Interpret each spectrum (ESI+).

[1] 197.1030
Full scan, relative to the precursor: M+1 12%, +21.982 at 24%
56.0499:16[C3H6N+] 68.0499:34[C4H6N+] 72.9375:18 81.0450:8[C4H5N2+] 83.0604:41[C4H7N2+] 93.0450:20[C5H5N2+] 95.0606:100[C5H7N2+] 110.0716:83[C5H8N3+] 152.0822:14[C7H10N3O+] 180.0769:8[C8H10N3O2+]
ID: Likely formula C8H12N4O2 ([M+H]+, ion C8H13N4O2+). Confidence 0.90. Elutes at 15.1 min. Energy setting: 53.
Chance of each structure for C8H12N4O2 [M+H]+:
2-acetamido-3-(1H-imidazol-5-yl)propanamide, CC(=O)NC(Cc1cnc[nH]1)C(N)=O, p=43%
N-acetyl-2-amino-3-(1H-imidazol-5-yl)propanamide, CC(=O)NC(=O)C(N)Cc1cnc[nH]1, p=32%
none of these, p=25%

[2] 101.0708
57.0802:4 58.0292:7[C2H4NO+] 59.0326:5 60.0448:100[C2H6NO+] 69.0393:4 91.9522:9 101.0733:9
ID: Ion formula C4H9N2O+; adduct and structure open. Confidence 1.00. Elutes at 29.7 min. Energy setting: 53.

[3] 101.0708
54.9016:3 58.0292:5[C2H4NO+] 59.0325:3 60.0449:100[C2H6NO+]
ID: Ion formula C4H9N2O+; adduct and structure open. Confidence 1.00. Elutes at 29.4 min. Energy setting: 53.

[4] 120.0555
52.0188:89[C3H2N+] 109.9035:77 120.0566:100[precursor]
ID: Ion formula C6H6N3+; adduct and structure open. This ion alone may not settle the call. Confidence 0.95. Elutes at 27.0 min. Energy setting: 53.

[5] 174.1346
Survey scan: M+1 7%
60.0558:8 70.0654:100[C4H8N+] 98.0605:9 135.0485:10
ID: Likely formula C6H15N5O ([M+H]+, ion C6H16N5O+). Confidence 0.99. Elutes at 22.1 min. Energy setting: 53.
Chance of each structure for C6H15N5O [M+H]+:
2-amino-5-carbamimidamidopentanimidic acid, N=C(N)NCCCC(N)C(N)=O, p=25%
none of these, p=75%

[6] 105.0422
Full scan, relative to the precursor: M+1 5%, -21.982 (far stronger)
61.0847:91 64.0162:100[C2H3NNa+]
ID: Ion formula C4H6N2Na+; adduct and structure open. This ion alone may not settle the call. Confidence 0.97. Elutes at 23.6 min. Energy setting: 53.

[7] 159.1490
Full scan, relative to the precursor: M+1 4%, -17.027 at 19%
55.0548:57[C4H7+] 64.9536:22 72.0810:17[C4H10N+] 83.0493:100[C5H7O+] 100.0761:58[C5H10NO+]
ID: Ion formula C8H19N2O+; adduct and structure open. Confidence 1.00. Elutes at 20.0 min. Energy setting: 53.
Chance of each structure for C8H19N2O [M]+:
(5-amino-5-oxopentyl)-trimethylazanium, C[N+](C)(C)CCCCC(N)=O, p=7%
(5-amino-5-oxopentan-2-yl)-trimethylazanium, CC(CCC(N)=O)[N+](C)(C)C, p=4%
CC(CC(N)=O)C[N+](C)(C)C (in silico), p=3%
none of these, p=86%

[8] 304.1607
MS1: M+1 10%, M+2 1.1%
55.0296:4 56.0499:8[C3H6N+] 60.0559:10 70.0654:100[C4H8N+] 71.0492:5[C4H7O+] 72.0811:10[C4H10N+] 83.0608:4[C4H7N2+] 84.0446:28[C4H6NO+] 96.0451:4 102.1215:3 112.0876:5[C5H10N3+] 115.8800:3 116.0710:10[C5H10NO2+] 137.1076:9[C8H13N2+] 175.1196:10[C6H15N4O2+] 286.1526:4 304.1622:32[precursor]
ID: Likely formula C11H21N5O5 ([M+H]+, ion C11H22N5O5+). Likely class: Carboxylic acids and derivatives. Confidence 0.92. Elutes at 15.6 min. Energy setting: 53.

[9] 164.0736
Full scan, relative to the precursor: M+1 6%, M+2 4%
56.0500:100[C3H6N+] 57.8886:5 57.9542:5 74.0239:17[C2H4NO2+] 74.0603:14[C3H8NO+] 80.0496:7[C5H6N+] 102.0553:52[C4H8NO2+] 123.0558:8 123.0860:13 158.1605:5
ID: Ion formula C6H14NO2S+; adduct and structure open. Confidence 1.00. Elutes at 17.2 min. Energy setting: 53.

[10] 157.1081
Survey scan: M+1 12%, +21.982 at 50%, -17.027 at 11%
54.9870:2 70.0654:100[C4H8N+] 84.0640:4 111.0754:3 112.0872:6[C5H10N3+] 116.0710:17
ID: Ion formula C6H13N4O+; adduct and structure open. Confidence 1.00. Elutes at 16.5 min. Energy setting: 53.
Chance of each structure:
Arginine, NC(N)=NCCCC(N)C(=O)O as [M+H-H2O]+, p=30%
1-carbamimidoylpyrrolidine-2-carboxamide, N=C(N)N1CCCC1C(N)=O as [M+H]+, p=8%
2-(2-oxopiperidin-3-yl)guanidine, NC(N)=NC1CCCNC1=O as [M+H]+, p=6%
3-amino-2-oxopiperidine-1-carboximidamide, N=C(N)N1CCCC(N)C1=O as [M+H]+, p=5%
none of these, p=51%

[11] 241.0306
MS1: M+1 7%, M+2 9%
55.0185:14 58.9953:12[C2H3S+] 67.9624:12 74.0062:100[C2H4NS+] 74.0239:66[C2H4NO2+] 76.0219:20[C2H6NS+] 120.0117:57[C3H6NO2S+] 122.0278:19[C3H8NO2S+] 127.0127:32 128.0161:39 151.9840:40[C3H6NO2S2+] 241.0320:25[precursor]
ID: Formula C6H12N2O4S2, ion [M+H]+. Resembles Cystine (NC(CSSCC(N)C(=O)O)C(=O)O) but not peak for peak; possibly an isomer. Elutes at 15.3 min. Energy setting: 53.

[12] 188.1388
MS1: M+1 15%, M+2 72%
56.0499:11[C3H6N+] 84.0811:100[C5H10N+] 112.0331:7 129.1031:9[C6H13N2O+] 130.0869:10[C6H12NO2+] 153.1029:9[C8H13N2O+] 154.9678:7 188.1393:10[precursor]
ID: Likely formula C8H17N3O2 ([M+H]+, ion C8H18N3O2+). Confidence 0.85. Elutes at 16.0 min. Energy setting: 53.

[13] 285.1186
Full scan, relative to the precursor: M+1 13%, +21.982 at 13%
56.0499:32[C3H6N+] 57.0582:12 83.0607:40[C4H7N2+] 84.0446:14[C4H6NO+] 93.0451:16[C5H5N2+] 95.0609:18[C5H7N2+] 107.9651:13 110.0715:100[C5H8N3+] 113.0346:13[C4H5N2O2+] 156.0776:35[C6H10N3O2+]
ID: Likely formula C11H16N4O5 ([M+H]+, ion C11H17N4O5+). Confidence 0.96. Elutes at 15.4 min. Energy setting: 53.
Chance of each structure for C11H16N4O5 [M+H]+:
Glutamylhistidine, NC(CCC(=O)O)C(=O)NC(Cc1c[nH]cn1)C(=O)O, p=22%
none of these, p=78%

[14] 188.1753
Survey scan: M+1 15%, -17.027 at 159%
58.0654:79[C3H8N+] 72.0810:100[C4H10N+] 84.0811:93[C5H10N+] 114.0917:95[C6H12NO+] 171.1498:71[C9H19N2O+] 188.1762:78[precursor]
ID: Likely formula C9H21N3O ([M+H]+, ion C9H22N3O+). Confidence 1.00. Elutes at 19.7 min. Energy setting: 53.

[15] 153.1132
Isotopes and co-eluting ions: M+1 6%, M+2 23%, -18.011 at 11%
60.0542:5 68.0499:25[C4H6N+] 91.9501:6 95.0607:100[C5H7N2+] 136.0872:7[C7H10N3+]
ID: Ion formula C7H13N4+; adduct and structure open. Confidence 1.00. Elutes at 17.4 min. Energy setting: 53.

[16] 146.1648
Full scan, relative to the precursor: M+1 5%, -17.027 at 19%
72.0811:100[C4H10N+] 84.0810:22 88.0913:9 91.9497:13 135.8278:10
ID: Likely formula C7H19N3 ([M+H]+, ion C7H20N3+). Confidence 0.96. Elutes at 16.3 min. Energy setting: 53.
Chance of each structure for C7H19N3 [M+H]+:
spermidine, NCCCCNCCCN, p=30%
none of these, p=70%

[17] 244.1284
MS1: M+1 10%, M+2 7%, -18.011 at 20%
68.0499:20[C4H6N+] 70.0655:16[C4H8N+] 83.0607:8[C4H7N2+] 95.0608:100[C5H7N2+] 112.0874:54[C5H10N3+] 244.1293:8[precursor]
ID: Likely formula C10H17N3O4 ([M+H]+, ion C10H18N3O4+). Confidence 0.99. Elutes at 17.3 min. Energy setting: 53.

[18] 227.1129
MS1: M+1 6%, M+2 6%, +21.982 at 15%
56.0501:9[C3H6N+] 70.9655:8 81.9691:7 83.0606:34[C4H7N2+] 93.0451:30[C5H5N2+] 95.0608:17[C5H7N2+] 110.0717:100[C5H8N3+] 156.0769:8[C6H10N3O2+] 206.9300:8
ID: Likely formula C9H14N4O3 ([M+H]+, ion C9H15N4O3+). Confidence 0.96. Elutes at 16.9 min. Energy setting: 53.
Chance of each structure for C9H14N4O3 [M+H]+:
CC(NC(=O)C(N)Cc1cnc[nH]1)C(=O)O, p=40%
Alanylhistidine, CC(N)C(=O)NC(Cc1cnc[nH]1)C(=O)O, p=3%
none of these, p=57%

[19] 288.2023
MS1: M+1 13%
60.0560:17 69.0701:20[C5H9+] 70.0654:100[C4H8N+] 86.0966:32[C5H12N+] 90.0255:11 141.9074:14 154.9708:13 175.1190:22[C6H15N4O2+] 272.9539:13 288.2045:60[precursor]
ID: Likely formula C12H25N5O3 ([M+H]+, ion C12H26N5O3+). Confidence 0.96. Elutes at 15.5 min. Energy setting: 53.

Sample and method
Sample origin: Rattus norvegicus
Acquired on: Thermo Q Exactive Orbitrap
Study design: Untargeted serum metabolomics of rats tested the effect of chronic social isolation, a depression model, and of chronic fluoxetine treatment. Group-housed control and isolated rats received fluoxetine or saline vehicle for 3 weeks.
Time: 3 weeks treatment
Material: serum
Treatment: vehicle (saline)
Health: control (group housed)
Sample metadata: group: Control
Project: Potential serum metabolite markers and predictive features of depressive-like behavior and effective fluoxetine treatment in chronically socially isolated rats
